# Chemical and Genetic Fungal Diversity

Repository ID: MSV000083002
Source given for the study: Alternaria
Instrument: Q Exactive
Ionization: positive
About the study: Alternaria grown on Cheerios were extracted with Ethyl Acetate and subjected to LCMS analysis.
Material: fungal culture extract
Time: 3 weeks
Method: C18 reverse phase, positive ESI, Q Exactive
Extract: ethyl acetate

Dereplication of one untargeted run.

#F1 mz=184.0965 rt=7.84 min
81.0698:53[C6H9+ loss of C3H5NO3] 83.0490:42[C5H7O+ loss of C4H7NO2] 93.0697:39[C7H9+ loss of C2H5NO3] 97.0647:52[C6H9O+ loss of C3H5NO2] 121.0646:36[C8H9O+ loss of CH5NO2] 121.1009:39 123.0438:38[C7H7O2+ loss of C2H7NO] 125.0595:268[C7H9O2+ loss of C2H5NO] 139.0752:346[C8H11O2+ loss of CH3NO] 141.9831:66 142.0496:79[C6H8NO3+ loss of C3H6] 142.0860:59[C7H12NO2+ loss of C2H2O] 157.0857:53[C8H13O3+ loss of HCN] 165.0905:34 166.0856:115[C9H12NO2+ loss of H2O] 167.0700:223[C9H11O3+ loss of NH3] 167.1062:32 184.0963:999[precursor]
Result: Composition C9H14NO3+; not identified further. Estimated probability 0.99.

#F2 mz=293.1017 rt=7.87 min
198.0675:27 201.0907:63 203.1060:25[C13H15O2+ loss of C2H2O4] 211.0749:39 213.0906:58[C14H13O2+ loss of CH4O4] 217.0972:33 218.1040:31 229.0855:216[C14H13O3+ loss of CH2O2 + H2O] 231.1011:48[C14H15O3+ loss of CH2O3] 239.0696:64[C15H11O3+ loss of 3 H2O] 245.0917:47 247.0956:29[C14H15O4+ loss of CH2O2] 257.0803:999[C15H13O4+ loss of 2 H2O] 258.0837:87 275.0909:364[C15H15O5+ loss of H2O] 275.2003:25 276.0940:29 293.0994:78[precursor]
Result: Tentative: Altenuene (C15H16O6, [M+H]+), COc1cc(O)c2c(c1)C1=CC(O)C(O)CC1(C)OC2=O, or a close isomer.

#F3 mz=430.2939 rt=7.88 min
161.1321:91[C12H17+] 163.1478:68[C12H19+] 170.1172:303[C9H16NO2+] 182.1172:252[C10H16NO2+] 196.0963:76[C10H14NO3+] 196.1331:62[C11H18NO2+] 213.1633:58[C16H21+] 214.1069:999[C10H16NO4+] 215.1104:55 225.1633:52[C17H21+] 316.2263:76[C20H30NO2+ loss of C6H10O2] 340.2262:111[C22H30NO2+ loss of C4H10O2] 358.2370:128[C22H32NO3+ loss of C4H8O] 388.2838:60[C24H38NO3+ loss of C2H2O] 394.2730:186[C26H36NO2+ loss of 2 H2O] 412.2835:874[C26H38NO3+ loss of H2O] 413.2868:147 430.2938:113[precursor]
Result: C26H39NO4, [M+H]+, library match (level 2). SMILES CCC(C)c1c(O)c(C(=O)C2C3C(C)CC(C)CC3C=CC2C2(C)OC2C)c(O)n1C

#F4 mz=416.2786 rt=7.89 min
119.0853:62[C9H11+] 156.1016:261[C8H14NO2+] 161.1321:117[C12H17+] 163.1476:94[C12H19+] 168.1015:248[C9H14NO2+] 182.1172:96[C10H16NO2+] 200.0913:851[C9H14NO4+] 213.1633:66[C16H21+] 214.1068:120[C10H16NO4+] 302.2105:78[C19H28NO2+ loss of C6H10O2] 326.2105:122[C21H28NO2+ loss of C4H10O2] 344.2210:140[C21H30NO3+ loss of C4H8O] 370.2732:63[C24H36NO2+ loss of CH2O2] 374.2678:75[C23H36NO3+ loss of C2H2O] 380.2574:185[C25H34NO2+ loss of 2 H2O] 398.2677:999[C25H36NO3+ loss of H2O] 399.2712:170 416.2785:134[precursor]
Result: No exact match. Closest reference: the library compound, CCC(C)c1c(O)c(C(=O)C2C3C(C)CC(C)CC3C=CC2C2(C)OC2C)c(O)n1C ([M+H]+ 430.2952), shifted by -14.0157 (-CH2). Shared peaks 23, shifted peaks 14. Ion C25H38NO4+, neutral C25H37NO4. Probably one CH2 fewer (demethylated form or lower homolog); the site is not known. The link is tentative.

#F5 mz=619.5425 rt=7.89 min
81.0697:722[C6H9+] 93.0697:426[C7H9+] 95.0853:991[C7H11+] 107.0853:593[C8H11+] 109.1009:999[C8H13+] 119.0852:353[C9H11+] 121.1009:873[C9H13+] 123.1165:542[C9H15+] 127.1114:336[C8H15O+] 133.1008:396[C10H13+] 135.1165:765[C10H15+] 147.1164:388[C11H15+] 149.1321:635[C11H17+] 153.1269:323[C10H17O+] 161.1320:404[C12H17+] 163.1476:461[C12H19+] 175.1477:322[C13H19+] 189.1633:355[C14H21+]
Result: Level 4: C43H71O2+.

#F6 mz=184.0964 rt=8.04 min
97.0646:71[C6H9O+ loss of C3H5NO2] 114.9560:114 115.9638:89 116.9717:130 117.9795:154 118.9670:64 125.0595:276[C7H9O2+ loss of C2H5NO] 132.9666:102 139.0751:349[C8H11O2+ loss of CH3NO] 139.9875:92 141.9831:241 142.0495:80[C6H8NO3+ loss of C3H6] 142.0860:67[C7H12NO2+ loss of C2H2O] 142.9921:80 161.9692:69 166.0857:118[C9H12NO2+ loss of H2O] 167.0700:225[C9H11O3+ loss of NH3] 184.0963:999[precursor]
Result: Composition C9H14NO3+; not identified further. Estimated probability 0.99.

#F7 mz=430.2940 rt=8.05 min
161.1321:97[C12H17+] 163.1478:58[C12H19+] 170.1171:284[C9H16NO2+] 182.1171:266[C10H16NO2+] 196.0962:77[C10H14NO3+] 196.1329:66[C11H18NO2+] 213.1631:57[C16H21+] 214.1068:999[C10H16NO4+] 215.1103:52 225.1632:57[C17H21+] 316.2259:69[C20H30NO2+ loss of C6H10O2] 340.2259:114[C22H30NO2+ loss of C4H10O2] 358.2366:113[C22H32NO3+ loss of C4H8O] 388.2834:54[C24H38NO3+ loss of C2H2O] 394.2727:166[C26H36NO2+ loss of 2 H2O] 412.2832:797[C26H38NO3+ loss of H2O] 413.2865:138 430.2937:104[precursor]
Result: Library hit: c1(O)c(C(=O)C2C3C(C)CC(C)CC3C=CC2C2(C)OC2C)c(O)n(C)c1C(C)CC; C26H39NO4; [M+H]+.

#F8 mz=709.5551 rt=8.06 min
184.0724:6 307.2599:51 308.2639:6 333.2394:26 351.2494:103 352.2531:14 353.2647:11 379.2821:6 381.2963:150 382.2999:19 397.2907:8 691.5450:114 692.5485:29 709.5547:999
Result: No confident match or formula.

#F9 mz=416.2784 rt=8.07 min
119.0854:62[C9H11+] 156.1016:272[C8H14NO2+] 161.1321:120[C12H17+] 163.1478:94[C12H19+] 168.1015:265[C9H14NO2+] 182.1171:91[C10H16NO2+] 200.0913:895[C9H14NO4+] 213.1631:71[C16H21+] 214.1068:124[C10H16NO4+] 225.1630:62[C17H21+ loss of C8H17NO4] 302.2102:83[C19H28NO2+ loss of C6H10O2] 326.2107:119[C21H28NO2+ loss of C4H10O2] 344.2212:141[C21H30NO3+ loss of C4H8O] 374.2679:74[C23H36NO3+ loss of C2H2O] 380.2573:196[C25H34NO2+ loss of 2 H2O] 398.2678:999[C25H36NO3+ loss of H2O] 399.2711:179 416.2772:128[precursor]
Result: Level 3: related to the [M+H]+ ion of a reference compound, CCC(C)c1c(O)c(C(=O)C2C3C(C)CC(C)CC3C=CC2C2(C)OC2C)c(O)n1C, with -CH2 (-14.0157 Da). (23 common, 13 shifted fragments) That gives C25H37NO4 ([M+H]+). Probably one CH2 fewer (demethylated form or lower homolog); the site is not known. The link is tentative.

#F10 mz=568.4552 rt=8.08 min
57.0701:20 62.0601:46[C2H8NO+] 72.0806:25 81.0697:132[C6H9+] 84.0806:63[C5H10N+] 95.0853:28 102.0911:317[C5H12NO+] 123.1165:400[C9H15+] 128.1066:20 311.2934:447[C20H39O2+] 312.2969:44 328.3201:26 368.3510:999[C23H46NO2+] 369.3542:122 394.3664:46[C25H48NO2+ loss of C8H14O4] 568.4552:595[precursor]
Result: Likely formula C33H61NO6 ([M+H]+, ion C33H62NO6+). Estimated probability 0.97.
Candidates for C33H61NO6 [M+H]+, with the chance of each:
- CCCCCCCCCCCCCCCCCC(=O)OCCN1C(C)(C)CC(OC(=O)CCC(=O)O)CC1(C)C (in silico): 0.22
- none of these: 0.78

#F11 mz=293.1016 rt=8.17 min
197.0593:29[C13H9O2+ loss of C2H8O4] 198.0668:31 201.0906:72[C13H13O2+ loss of C2H4O4] 203.1060:29[C13H15O2+ loss of C2H2O4] 211.0748:33[C14H11O2+ loss of CH6O4] 213.0905:57[C14H13O2+ loss of CH4O4] 217.0970:30 218.1039:31 229.0853:248[C14H13O3+ loss of CH2O2 + H2O] 231.1011:50[C14H15O3+ loss of CH2O3] 239.0694:72[C15H11O3+ loss of 3 H2O] 245.0914:42 247.0963:27[C14H15O4+ loss of CH2O2] 257.0802:999[C15H13O4+ loss of 2 H2O] 258.0838:88 275.0909:337[C15H15O5+ loss of H2O] 276.0942:35 293.0995:58[precursor]
Result: Formula C15H16O6, ion [M+H]+. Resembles Altenuene (COc1cc(O)c2c(c1)C1=CC(O)C(O)CC1(C)OC2=O) but not peak for peak; possibly an isomer.

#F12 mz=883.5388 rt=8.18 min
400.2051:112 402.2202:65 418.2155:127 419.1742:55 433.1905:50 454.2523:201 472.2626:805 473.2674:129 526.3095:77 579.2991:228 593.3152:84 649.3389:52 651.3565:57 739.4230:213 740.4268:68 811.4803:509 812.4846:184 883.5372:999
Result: No confident match or formula.

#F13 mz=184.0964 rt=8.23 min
81.0697:51[C6H9+ loss of C3H5NO3] 83.0490:44[C5H7O+ loss of C4H7NO2] 97.0645:46[C6H9O+ loss of C3H5NO2] 114.9560:54 115.9638:42 116.9717:61 117.9794:75 121.1010:44 125.0594:262[C7H9O2+ loss of C2H5NO] 132.9665:49 139.0751:378[C8H11O2+ loss of CH3NO] 141.9830:120 142.0495:84[C6H8NO3+ loss of C3H6] 142.0859:58[C7H12NO2+ loss of C2H2O] 157.0855:61[C8H13O3+ loss of HCN] 166.0856:109[C9H12NO2+ loss of H2O] 167.0698:218[C9H11O3+ loss of NH3] 184.0962:999[precursor]
Result: Composition C9H14NO3+; not identified further. Estimated probability 0.99.
Candidates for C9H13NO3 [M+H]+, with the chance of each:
- 3-Aipta, CC(=O)C1=C(O)C(C(C)C)NC1=O: 0.10
- none of these: 0.90

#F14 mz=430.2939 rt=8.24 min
161.1321:93[C12H17+] 163.1477:67[C12H19+] 170.1171:293[C9H16NO2+] 182.1171:247[C10H16NO2+] 196.0961:77[C10H14NO3+] 196.1328:62[C11H18NO2+] 213.1632:54[C16H21+] 214.1068:999[C10H16NO4+] 215.1102:66 316.2260:74[C20H30NO2+ loss of C6H10O2] 340.2261:111[C22H30NO2+ loss of C4H10O2] 358.2364:121[C22H32NO3+ loss of C4H8O] 384.2887:54[C25H38NO2+ loss of CH2O2] 388.2835:59[C24H38NO3+ loss of C2H2O] 394.2728:183[C26H36NO2+ loss of 2 H2O] 412.2832:838[C26H38NO3+ loss of H2O] 413.2865:153 430.2937:132[precursor]
Result: C26H39NO4, [M+H]+, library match (level 2). SMILES CCC(C)c1c(O)c(C(=O)C2C3C(C)CC(C)CC3C=CC2C2(C)OC2C)c(O)n1C

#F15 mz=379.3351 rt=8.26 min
57.0700:196[C4H9+] 69.0698:999[C5H9+] 81.0697:110[C6H9+] 83.0853:302[C6H11+] 91.0540:94[C7H7+] 95.0853:106[C7H11+] 107.0853:71[C8H11+] 109.1010:77[C8H13+] 121.1009:63[C9H13+] 123.1165:63[C9H15+] 125.1321:169[C9H17+] 132.0804:171 133.1009:69[C10H13+] 145.1008:172[C11H13+] 147.1163:66[C11H15+] 159.1164:159[C12H15+] 253.1944:103[C19H25+ loss of C9H18] 379.3347:270[precursor]
Result: Composition C28H43+; not identified further. Class: Steroids and steroid derivatives. Estimated probability 1.00.
Candidates, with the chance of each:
- Ergosterol, CC(C)C(C)C=CC(C)C1CCC2C3=CC=C4CC(O)CCC4(C)C3CCC21C as [M+H-H2O]+: 0.26
- CC(C)C(C)C=CC(C)C1CCC2C3C(O)C=C4CC(O)CCC4(C)C3CCC12C as [M+H-2H2O]+: 0.08
- CC1=C(C=CC2=CCCC3(C)C2CCC3C(C)C=CC(C)C(C)C)CC(O)CC1 as [M+H-H2O]+: 0.04
- ergosta-7,22-diene-3beta,6beta-diol, CC(C)C(C)C=CC(C)C1CCC2C3=CC(O)C4CC(O)CCC4(C)C3CCC21C as [M+H-2H2O]+: 0.03
- none of these: 0.59

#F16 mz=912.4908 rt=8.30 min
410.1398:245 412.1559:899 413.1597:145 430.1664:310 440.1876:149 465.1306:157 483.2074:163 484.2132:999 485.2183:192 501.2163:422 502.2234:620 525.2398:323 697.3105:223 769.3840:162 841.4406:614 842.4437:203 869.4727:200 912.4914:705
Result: Not annotated.

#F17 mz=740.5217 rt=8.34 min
67.0542:146[C5H7+] 69.0698:69[C5H9+] 81.0697:191[C6H9+] 83.0853:56[C6H11+] 86.0962:56 93.0697:61[C7H9+] 95.0853:164[C7H11+] 109.1010:81[C8H13+] 123.1164:47[C9H15+] 199.1436:60 211.1433:41 227.1384:47 306.2783:999[C20H36NO+] 307.2816:146 337.2726:335[C21H37O3+] 338.2763:49 599.5015:326[C39H67O4+ loss of C2H8NO4P] 600.5049:87
Result: PE 36:4, C41H74NO8P, [M+H]+; phosphatidylethanolamine by its class-specific fragments.

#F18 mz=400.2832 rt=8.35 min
95.0853:138[C7H11+] 97.0646:167[C6H9O+] 109.0646:146[C7H9O+] 119.0853:157[C9H11+] 145.1009:140[C11H13+] 149.1321:173[C11H17+] 156.1016:633[C8H14NO2+] 168.1015:162[C9H14NO2+] 182.1171:212[C10H16NO2+] 187.1478:269[C14H19+] 196.1328:155[C11H18NO2+] 198.1121:147[C10H16NO3+] 200.0913:719 201.1633:308[C15H21+ loss of C10H17NO3] 203.1790:211[C15H23+ loss of C10H15NO3] 219.2101:174[C16H27+ loss of C9H11NO3] 382.2734:816[C25H36NO2+ loss of H2O] 400.2838:999[precursor]
Result: Likely formula C25H37NO3 ([M+H]+, ion C25H38NO3+). Estimated probability 0.92.
Candidates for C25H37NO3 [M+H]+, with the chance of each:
- CC=C(C)C1C(C)=CC2CCCC(C)C2C1C(=O)C1=C(O)C(C(C)C)N(C)C1=O: 0.42
- CC=C(C)C1C(C)=CC2CCCC(C)C2C1C(O)=C1C(=O)NC(C(C)CC)C1=O (in silico): 0.04
- none of these: 0.54

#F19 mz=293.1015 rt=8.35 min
69.0335:27 95.0854:27 197.0590:32 198.0668:26 201.0907:78[C13H13O2+ loss of C2H4O4] 211.0749:46[C14H11O2+ loss of CH6O4] 213.0907:55[C14H13O2+ loss of CH4O4] 217.0971:29 218.1046:28 229.0853:239[C14H13O3+ loss of CH2O2 + H2O] 231.1009:52[C14H15O3+ loss of CH2O3] 239.0697:68[C15H11O3+ loss of 3 H2O] 245.0915:33 257.0803:999[C15H13O4+ loss of 2 H2O] 258.0836:89 275.0908:308[C15H15O5+ loss of H2O] 275.2000:29 293.0989:39[precursor]
Result: Best structure, with high confidence: Altenuene, COc1cc(O)c2c(c1)C1=CC(O)C(O)CC1(C)OC2=O (C15H16O6, [M+H]+). Estimated probability 0.92.
Candidates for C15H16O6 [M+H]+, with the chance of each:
- Altenuene, COc1cc(O)c2c(c1)C1=CC(O)C(O)CC1(C)OC2=O: 0.92
- none of these: 0.08

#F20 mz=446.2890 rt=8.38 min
69.0698:183[C5H9+] 95.0854:86[C7H11+] 105.0698:120[C8H9+] 119.0853:101[C9H11+] 161.1321:444[C12H17+] 168.1015:205[C9H14NO2+] 170.1172:182[C9H16NO2+] 182.1172:128[C10H16NO2+] 196.0962:87[C10H14NO3+] 212.0913:87[C10H14NO4+] 214.1069:999[C10H16NO4+] 215.1104:96 215.1785:87[C16H23+] 261.1843:114[C17H25O2+ loss of C9H15NO3] 356.2213:123[C22H30NO3+ loss of C4H10O2] 392.2563:98 410.2680:259[C26H36NO3+ loss of 2 H2O] 428.2776:455[C26H38NO4+ loss of H2O]
Result: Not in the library, but it fragments like a known compound (CCC(C)c1c(O)c(C(=O)C2C3C(C)CC(C)CC3C=CC2C2(C)OC2C)c(O)n1C) offset by +15.9949 = +O. (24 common, 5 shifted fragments) That gives C26H39NO5 ([M+H]+). The formula is firmer than the structure.
